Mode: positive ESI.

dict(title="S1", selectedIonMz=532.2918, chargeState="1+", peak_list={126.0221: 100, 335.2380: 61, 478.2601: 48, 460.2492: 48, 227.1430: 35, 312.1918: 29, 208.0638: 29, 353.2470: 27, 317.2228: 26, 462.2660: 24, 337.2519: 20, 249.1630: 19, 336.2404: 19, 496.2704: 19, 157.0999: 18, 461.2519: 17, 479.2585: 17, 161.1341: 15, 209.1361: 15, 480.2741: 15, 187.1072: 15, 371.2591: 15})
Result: C26H46NO8S+; most likely C26H45NO8S as [M+H]+. No structure assigned. Confidence 0.92. Retention 2.2 min.
Candidates for C26H45NO8S [M+H]+, with the chance of each: CC(CCC(=O)NCCS(=O)(=O)O)C1CCC2C3C(O)CC4C(O)C(O)CCC4(C)C3CC(O)C12C: 0.05 | CC(CCC(=O)NCCS(=O)(=O)O)C1CCC2C3C(O)C(O)C4CC(O)CCC4(C)C3CC(O)C12C (in silico): 0.04 | CC(CCC(=O)NCCS(=O)(=O)O)C1CCC2(O)C3C(O)CC4CC(O)CC(O)C4(C)C3CCC12C: 0.04 | other: 0.87
Peaks: 496.2704 = C26H42NO6S+ loss of 2 H2O | 478.2601 = C26H40NO5S+ loss of 3 H2O | 460.2492 = C26H38NO4S+ loss of H8O4 | 353.2470 = C24H33O2+ loss of C2H13NO6S | 337.2519 = C24H33O+ loss of C2H13NO7S | 335.2380 = C24H31O+ loss of C2H15NO7S | 312.1918 = C17H28O5+• | 249.1630 = C19H21+ | 227.1430 = C16H19O+ | 209.1361 = C13H21S+ | 208.0638 = C7H14NO4S+ | 126.0221 = C2H8NO3S+

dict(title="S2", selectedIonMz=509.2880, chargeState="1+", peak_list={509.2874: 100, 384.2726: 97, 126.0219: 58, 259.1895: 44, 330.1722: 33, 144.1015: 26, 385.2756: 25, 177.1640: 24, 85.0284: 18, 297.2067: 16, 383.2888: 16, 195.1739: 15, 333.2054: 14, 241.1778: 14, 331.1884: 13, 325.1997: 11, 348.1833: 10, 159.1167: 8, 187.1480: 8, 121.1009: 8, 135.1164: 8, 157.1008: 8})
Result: C23H45N2O8S+; most likely C23H44N2O8S as [M+H]+. No structure assigned. Class: Fatty Acyls. Confidence 0.93. Retention 2.2 min.
Candidates for C23H44N2O8S [M+H]+, with the chance of each: C[N+](C)(C)CC(CC(=O)[O-])OC(=O)CCCCCCCCCCCCC(=O)NCCS(=O)(=O)O (in silico): 0.22 | other: 0.78
Peaks: 509.2874 = C23H45N2O8S+ (precursor) | 384.2726 = C21H38NO5+ loss of C2H7NO3S | 383.2888 = C21H39N2O4+ loss of C2H6O4S | 348.1833 = C16H30NO5S+ loss of C7H15NO3 | 333.2054 = C20H29O4+ loss of C3H16N2O4S | 331.1884 = C20H27O4+ loss of C3H18N2O4S | 330.1722 = C16H28NO4S+ loss of C7H17NO4 | 325.1997 = C18H29O5+ loss of C5H16N2O3S | 297.2067 = C17H29O4+ | 259.1895 = C14H27O4+ | 195.1739 = C13H23O+ | 187.1480 = C14H19+ | 177.1640 = C13H21+ | 159.1167 = C12H15+ | 157.1008 = C12H13+ | 144.1015 = C7H14NO2+ | 135.1164 = C10H15+ | 126.0219 = C2H8NO3S+ | 121.1009 = C9H13+ | 85.0284 = C4H5O2+

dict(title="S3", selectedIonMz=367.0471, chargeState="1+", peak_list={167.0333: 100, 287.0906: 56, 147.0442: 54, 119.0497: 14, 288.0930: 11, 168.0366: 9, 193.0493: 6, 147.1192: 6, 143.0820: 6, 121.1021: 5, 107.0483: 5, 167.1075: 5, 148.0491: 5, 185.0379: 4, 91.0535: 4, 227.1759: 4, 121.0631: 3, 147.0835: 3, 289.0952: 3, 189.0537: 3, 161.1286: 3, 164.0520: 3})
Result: C16H15O8S+; most likely C16H14O8S as [M+H]+. No structure assigned. Confidence 0.95. Retention 2.3 min.
Peaks: 287.0906 = C16H15O5+ loss of SO3 | 193.0493 = C10H9O4+ loss of C6H6O4S | 167.0333 = C8H7O4+ | 147.0442 = C9H7O2+ | 119.0497 = C8H7O+ | 107.0483 = C7H7O+ | 91.0535 = C7H7+

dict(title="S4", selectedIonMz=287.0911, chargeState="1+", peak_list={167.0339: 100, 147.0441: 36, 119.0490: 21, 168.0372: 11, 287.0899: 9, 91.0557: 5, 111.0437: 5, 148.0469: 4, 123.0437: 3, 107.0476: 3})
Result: Neutral formula C16H14O5 ([M+H]+); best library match Sakuranetin, SMILES COc1cc(O)c2c(c1)OC(c1ccc(O)cc1)CC2=O. Retention 2.8 min.
Peaks: 287.0899 = C16H15O5+ (precursor) | 167.0339 = C8H7O4+ loss of C8H8O | 147.0441 = C9H7O2+ loss of C7H8O3 | 123.0437 = C7H7O2+ loss of C9H8O3 | 119.0490 = C8H7O+ loss of C8H8O4 | 111.0437 = C6H7O2+ loss of C10H8O3

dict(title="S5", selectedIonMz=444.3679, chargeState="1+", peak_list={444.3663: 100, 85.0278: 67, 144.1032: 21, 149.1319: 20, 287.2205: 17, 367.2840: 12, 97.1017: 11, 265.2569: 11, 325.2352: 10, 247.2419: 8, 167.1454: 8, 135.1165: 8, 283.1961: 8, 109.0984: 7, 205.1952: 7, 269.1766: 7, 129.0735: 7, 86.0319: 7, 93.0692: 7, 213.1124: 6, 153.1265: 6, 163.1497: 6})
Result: Ion formula C25H50NO5+; adduct and structure open. Confidence 0.92. Retention 3.2 min.
Peaks: 444.3663 = C25H50NO5+ (precursor) | 367.2840 = C22H39O4+ loss of C3H11NO | 287.2205 = C16H31O4+ loss of C9H19NO | 213.1124 = C11H17O4+ | 205.1952 = C15H25+ | 153.1265 = C10H17O+ | 149.1319 = C11H17+ | 135.1165 = C10H15+ | 97.1017 = C7H13+ | 93.0692 = C7H9+ | 85.0278 = C4H5O2+

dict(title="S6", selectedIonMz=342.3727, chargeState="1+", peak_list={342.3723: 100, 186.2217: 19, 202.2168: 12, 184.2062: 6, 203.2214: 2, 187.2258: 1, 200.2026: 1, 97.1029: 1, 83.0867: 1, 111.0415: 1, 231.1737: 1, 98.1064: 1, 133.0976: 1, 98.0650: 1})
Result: C22H48NO+; most likely C22H48NO as [M]+. No structure assigned. Confidence 0.92. Retention 3.3 min.
Candidates for C22H48NO [M]+, with the chance of each: CCCCCCCCCC[N+](C)(C)CCCCCCCCCCO (in silico): 0.21 | other: 0.79
Peaks: 342.3723 = C22H48NO+ (precursor) | 202.2168 = C12H28NO+ loss of C10H20 | 186.2217 = C12H28N+ loss of C10H20O | 184.2062 = C12H26N+ loss of C10H22O

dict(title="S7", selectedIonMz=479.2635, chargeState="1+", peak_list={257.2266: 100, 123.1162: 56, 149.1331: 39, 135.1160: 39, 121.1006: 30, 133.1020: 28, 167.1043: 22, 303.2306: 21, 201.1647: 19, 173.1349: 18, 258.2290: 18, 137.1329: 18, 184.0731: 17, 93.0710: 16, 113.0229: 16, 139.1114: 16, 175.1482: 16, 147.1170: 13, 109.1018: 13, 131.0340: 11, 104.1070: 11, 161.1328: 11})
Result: Ion formula C26H39O8+; adduct and structure open. Confidence 0.99. Retention 3.4 min.
Peaks: 303.2306 = C20H31O2+ loss of C6H8O6 | 257.2266 = C19H29+ | 184.0731 = C9H12O4+• | 175.1482 = C13H19+ | 161.1328 = C12H17+ | 149.1331 = C11H17+ | 147.1170 = C11H15+ | 139.1114 = C9H15O+ | 137.1329 = C10H17+ | 135.1160 = C10H15+ | 131.0340 = C5H7O4+ | 123.1162 = C9H15+ | 121.1006 = C9H13+ | 113.0229 = C5H5O3+ | 109.1018 = C8H13+

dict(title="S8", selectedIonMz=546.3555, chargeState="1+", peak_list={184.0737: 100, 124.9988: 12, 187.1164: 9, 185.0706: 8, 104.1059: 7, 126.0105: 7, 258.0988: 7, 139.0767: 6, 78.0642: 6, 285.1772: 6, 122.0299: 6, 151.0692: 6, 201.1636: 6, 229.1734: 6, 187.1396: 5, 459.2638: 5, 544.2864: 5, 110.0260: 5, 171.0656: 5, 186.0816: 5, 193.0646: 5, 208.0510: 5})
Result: LPC 20:3, C28H52NO7P, [M+H]+; lysophosphatidylcholine by its class-specific fragments. Retention 3.6 min.
Peaks: 201.1636 = C15H21+ | 193.0646 = C14H9O+ | 184.0737 = C5H15NO4P+ | 171.0656 = C8H11O4+ | 124.9988 = C2H6O4P+ | 104.1059 = C5H14NO+

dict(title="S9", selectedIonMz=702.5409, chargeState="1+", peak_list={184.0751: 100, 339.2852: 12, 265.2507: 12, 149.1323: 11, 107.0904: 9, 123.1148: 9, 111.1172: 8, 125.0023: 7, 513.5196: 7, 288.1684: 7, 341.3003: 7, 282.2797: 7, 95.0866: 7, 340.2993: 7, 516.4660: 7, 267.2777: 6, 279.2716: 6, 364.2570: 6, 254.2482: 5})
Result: Ion formula probably C39H77NO7P+. Retention 8.0 min.
Peaks: 340.2993 = C24H38N+ | 282.2797 = C18H36NO+ | 254.2482 = C16H32NO+ | 184.0751 = C12H10NO+ | 149.1323 = C11H17+ | 111.1172 = C8H15+

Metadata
Source: Mus musculus
MS platform: impact
Study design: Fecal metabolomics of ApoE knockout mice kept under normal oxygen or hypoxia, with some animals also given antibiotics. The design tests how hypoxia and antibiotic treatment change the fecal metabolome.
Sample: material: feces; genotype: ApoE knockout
Study: ApoE-Knockout Mice Hypoxia Antibiotics
MassIVE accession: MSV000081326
